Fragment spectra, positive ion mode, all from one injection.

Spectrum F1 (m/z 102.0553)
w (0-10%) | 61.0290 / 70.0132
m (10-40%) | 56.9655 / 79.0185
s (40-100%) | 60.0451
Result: The ion is C4H8NO2+. Likely class: Carboxylic acids and derivatives. Confidence 0.99. Retention 827 s.
Peak formulas, by exact mass: 61.0290: C2H5O2+ loss of C2H3N | 60.0451: C2H6NO+ loss of C2H2O

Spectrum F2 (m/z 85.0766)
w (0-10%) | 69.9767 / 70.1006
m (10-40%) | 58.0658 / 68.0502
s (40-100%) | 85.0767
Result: The ion is C4H9N2+. Confidence 0.91. Retention 910 s.
Peak formulas, by exact mass: 85.0767: C4H9N2+ precursor | 68.0502: C4H6N+ loss of NH3 | 58.0658: C3H8N+ loss of HCN

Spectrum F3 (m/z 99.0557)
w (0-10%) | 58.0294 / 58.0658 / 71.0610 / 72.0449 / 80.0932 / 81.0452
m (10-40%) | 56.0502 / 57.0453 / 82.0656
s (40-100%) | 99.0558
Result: The ion is C4H7N2O+. Confidence 1.00. Retention 919 s.
Peak formulas, by exact mass: 99.0558: C4H7N2O+ precursor | 81.0452: C4H5N2+ loss of H2O | 72.0449: C3H6NO+ loss of HCN | 71.0610: C3H7N2+ loss of CO | 58.0294: C2H4NO+ loss of C2H3N | 57.0453: C2H5N2+ loss of C2H2O | 56.0502: C3H6N+ loss of HNCO

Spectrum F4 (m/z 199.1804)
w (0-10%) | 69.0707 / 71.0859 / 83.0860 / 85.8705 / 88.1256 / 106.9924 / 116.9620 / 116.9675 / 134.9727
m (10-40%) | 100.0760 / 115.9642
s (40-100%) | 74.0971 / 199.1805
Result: Ion C11H23N2O+, likely [M+H]+ of C11H22N2O; structure open. Confidence 0.92. Retention 838 s.
Chance of each structure for C11H22N2O [M+H]+: 3-cyclohexyl-1,1-diethylurea, CCN(CC)C(=O)NC1CCCCC1: 20% | something else: 80%
Peak formulas, by exact mass: 199.1805: C11H23N2O+ precursor | 100.0760: C5H10NO+ loss of C6H13N | 83.0860: C6H11+ | 74.0971: C4H12N+ | 71.0859: C5H11+ | 69.0707: C5H9+

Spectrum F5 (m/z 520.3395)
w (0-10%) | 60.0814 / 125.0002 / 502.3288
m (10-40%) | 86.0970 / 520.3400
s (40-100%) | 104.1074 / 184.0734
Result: Fragments are those of a lysophosphatidylcholine. Mass fits LPC 18:2, C26H50NO7P, as [M+H]+. The chain is known only by its carbons and double bonds. Retention 855 s.
Peak formulas, by exact mass: 520.3400: C26H51NO7P+ precursor | 184.0734: C5H15NO4P+ | 125.0002: C2H6O4P+ | 104.1074: C5H14NO+ | 86.0970: C5H12N+

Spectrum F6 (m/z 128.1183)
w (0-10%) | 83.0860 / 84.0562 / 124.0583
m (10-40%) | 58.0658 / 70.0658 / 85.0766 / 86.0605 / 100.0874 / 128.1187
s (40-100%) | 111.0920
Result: The ion is C6H14N3+. Confidence 1.00. Retention 900 s.
Chance of each structure for C6H13N3 [M+H]+: 3-(3-aminopropylamino)propanenitrile, N#CCCNCCCN: 10% | (2-methyl-1,4,5,6-tetrahydropyrimidin-6-yl)methanamine, CC1=NCCC(CN)N1: 6% | something else: 84%
Peak formulas, by exact mass: 128.1187: C6H14N3+ precursor | 111.0920: C6H11N2+ loss of NH3 | 100.0874: C4H10N3+ loss of C2H4 | 85.0766: C4H9N2+ loss of C2H5N | 84.0562: C3H6N3+ loss of C3H8 | 70.0658: C4H8N+ loss of C2H6N2 | 58.0658: C3H8N+ loss of C3H6N2

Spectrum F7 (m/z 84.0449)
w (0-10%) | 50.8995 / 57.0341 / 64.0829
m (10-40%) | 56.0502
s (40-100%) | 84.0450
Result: The ion is C4H6NO+. Confidence 0.91. Retention 855 s.
Peak formulas, by exact mass: 84.0450: C4H6NO+ precursor | 57.0341: C3H5O+ loss of HCN | 56.0502: C3H6N+ loss of CO

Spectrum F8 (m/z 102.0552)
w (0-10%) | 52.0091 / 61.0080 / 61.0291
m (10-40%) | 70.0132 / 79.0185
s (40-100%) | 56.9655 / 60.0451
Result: The ion is C4H8NO2+. Likely class: Carboxylic acids and derivatives. Confidence 0.99. Retention 774 s.
Peak formulas, by exact mass: 61.0291: C2H5O2+ loss of C2H3N | 60.0451: C2H6NO+ loss of C2H2O

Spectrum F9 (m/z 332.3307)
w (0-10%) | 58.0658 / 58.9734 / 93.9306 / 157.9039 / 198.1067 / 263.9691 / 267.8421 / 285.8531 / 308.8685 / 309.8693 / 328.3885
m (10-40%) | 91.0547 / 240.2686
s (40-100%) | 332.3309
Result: Benzyl-dimethyl-tetradecylammonium, CCCCCCCCCCCCCC[N+](C)(C)Cc1ccccc1 or a close isomer (C23H42N, [M]+). Confidence 0.98. Retention 749 s.
Chance of each structure for C23H42N [M]+: Benzyl-dimethyl-tetradecylammonium, CCCCCCCCCCCCCC[N+](C)(C)Cc1ccccc1: 98% | something else: 2%
Peak formulas, by exact mass: 332.3309: C23H42N+ precursor | 240.2686: C16H34N+ loss of C7H8 | 91.0547: C7H7+ | 58.0658: C3H8N+

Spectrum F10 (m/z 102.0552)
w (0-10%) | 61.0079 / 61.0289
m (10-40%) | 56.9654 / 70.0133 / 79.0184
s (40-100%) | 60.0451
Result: The ion is C4H8NO2+. Likely class: Carboxylic acids and derivatives. Confidence 0.99. Retention 762 s.
Peak formulas, by exact mass: 61.0289: C2H5O2+ loss of C2H3N | 60.0451: C2H6NO+ loss of C2H2O

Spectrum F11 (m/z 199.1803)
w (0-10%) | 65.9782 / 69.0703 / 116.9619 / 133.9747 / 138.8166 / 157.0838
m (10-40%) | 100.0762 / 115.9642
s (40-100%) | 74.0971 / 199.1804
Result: Ion C11H23N2O+, likely [M+H]+ of C11H22N2O; structure open. Likely class: Organic carbonic acids and derivatives. Confidence 0.92. Retention 896 s.
Chance of each structure for C11H22N2O [M+H]+: 3-cyclohexyl-1,1-diethylurea, CCN(CC)C(=O)NC1CCCCC1: 20% | something else: 80%
Peak formulas, by exact mass: 199.1804: C11H23N2O+ precursor | 100.0762: C5H10NO+ loss of C6H13N | 74.0971: C4H12N+ | 69.0703: C5H9+

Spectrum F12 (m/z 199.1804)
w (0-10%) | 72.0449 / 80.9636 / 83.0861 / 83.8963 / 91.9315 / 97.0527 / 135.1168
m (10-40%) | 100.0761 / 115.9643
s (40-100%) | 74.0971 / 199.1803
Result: Ion C11H23N2O+, likely [M+H]+ of C11H22N2O; structure open. Confidence 0.92. Retention 868 s.
Chance of each structure for C11H22N2O [M+H]+: 3-cyclohexyl-1,1-diethylurea, CCN(CC)C(=O)NC1CCCCC1: 19% | something else: 81%
Peak formulas, by exact mass: 199.1803: C11H23N2O+ precursor | 135.1168: C10H15+ loss of CH8N2O | 100.0761: C5H10NO+ loss of C6H13N | 83.0861: C6H11+ | 74.0971: C4H12N+ | 72.0449: C3H6NO+

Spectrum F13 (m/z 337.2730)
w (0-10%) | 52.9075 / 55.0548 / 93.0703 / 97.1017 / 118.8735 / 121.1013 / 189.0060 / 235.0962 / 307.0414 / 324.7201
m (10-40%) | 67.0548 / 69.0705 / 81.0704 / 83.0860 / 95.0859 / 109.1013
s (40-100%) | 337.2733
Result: The ion is C21H37O3+. Possibly formed in the source. Confidence 1.00. Retention 863 s.
Peak formulas, by exact mass: 337.2733: C21H37O3+ precursor | 121.1013: C9H13+ | 109.1013: C8H13+ | 97.1017: C7H13+ | 95.0859: C7H11+ | 93.0703: C7H9+ | 83.0860: C6H11+ | 81.0704: C6H9+ | 69.0705: C5H9+ | 67.0548: C5H7+ | 55.0548: C4H7+

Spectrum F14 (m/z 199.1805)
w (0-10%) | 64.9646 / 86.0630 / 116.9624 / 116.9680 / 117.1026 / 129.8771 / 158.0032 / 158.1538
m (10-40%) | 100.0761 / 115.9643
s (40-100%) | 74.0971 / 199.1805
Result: Ion C11H23N2O+, likely [M+H]+ of C11H22N2O; structure open. Likely class: Organic carbonic acids and derivatives. Confidence 0.92. Retention 823 s.
Chance of each structure for C11H22N2O [M+H]+: 3-cyclohexyl-1,1-diethylurea, CCN(CC)C(=O)NC1CCCCC1: 19% | something else: 81%
Peak formulas, by exact mass: 199.1805: C11H23N2O+ precursor | 158.1538: C9H20NO+ loss of C2H3N | 117.1026: C5H13N2O+ loss of C6H10 | 100.0761: C5H10NO+ loss of C6H13N | 74.0971: C4H12N+

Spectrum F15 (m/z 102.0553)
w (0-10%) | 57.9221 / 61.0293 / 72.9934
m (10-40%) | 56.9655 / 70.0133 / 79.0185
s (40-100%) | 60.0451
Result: The ion is C4H8NO2+. Confidence 0.99. Retention 806 s.
Peak formulas, by exact mass: 61.0293: C2H5O2+ loss of C2H3N | 60.0451: C2H6NO+ loss of C2H2O

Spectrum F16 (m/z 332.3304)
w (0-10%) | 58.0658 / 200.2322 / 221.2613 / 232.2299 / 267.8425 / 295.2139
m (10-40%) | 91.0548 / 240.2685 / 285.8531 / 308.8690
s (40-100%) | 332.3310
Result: Benzyl-dimethyl-tetradecylammonium, CCCCCCCCCCCCCC[N+](C)(C)Cc1ccccc1 or a close isomer (C23H42N, [M]+). Likely class: Benzene and substituted derivatives. Confidence 0.97. Retention 759 s.
Chance of each structure for C23H42N [M]+: Benzyl-dimethyl-tetradecylammonium, CCCCCCCCCCCCCC[N+](C)(C)Cc1ccccc1: 97% | something else: 3%
Peak formulas, by exact mass: 332.3310: C23H42N+ precursor | 240.2685: C16H34N+ loss of C7H8 | 91.0548: C7H7+ | 58.0658: C3H8N+

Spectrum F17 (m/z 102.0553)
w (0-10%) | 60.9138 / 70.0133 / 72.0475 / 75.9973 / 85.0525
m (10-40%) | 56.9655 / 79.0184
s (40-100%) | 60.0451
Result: The ion is C4H8NO2+. Likely class: Carboxylic acids and derivatives. Confidence 0.99. Retention 841 s.
Peak formulas, by exact mass: 60.0451: C2H6NO+ loss of C2H2O

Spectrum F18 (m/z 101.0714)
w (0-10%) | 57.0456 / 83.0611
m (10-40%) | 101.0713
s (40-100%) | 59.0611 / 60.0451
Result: The ion is C4H9N2O+. Confidence 0.95. Retention 901 s.
Peak formulas, by exact mass: 101.0713: C4H9N2O+ precursor | 60.0451: C2H6NO+ loss of C2H3N | 59.0611: C2H7N2+ loss of C2H2O

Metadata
MS platform: Q Exactive
Run details: method: C18 reversed phase UPLC, positive mode, Q Exactive; run type: blank
Dataset: Massive Cotton pos gutcontent faeces
MassIVE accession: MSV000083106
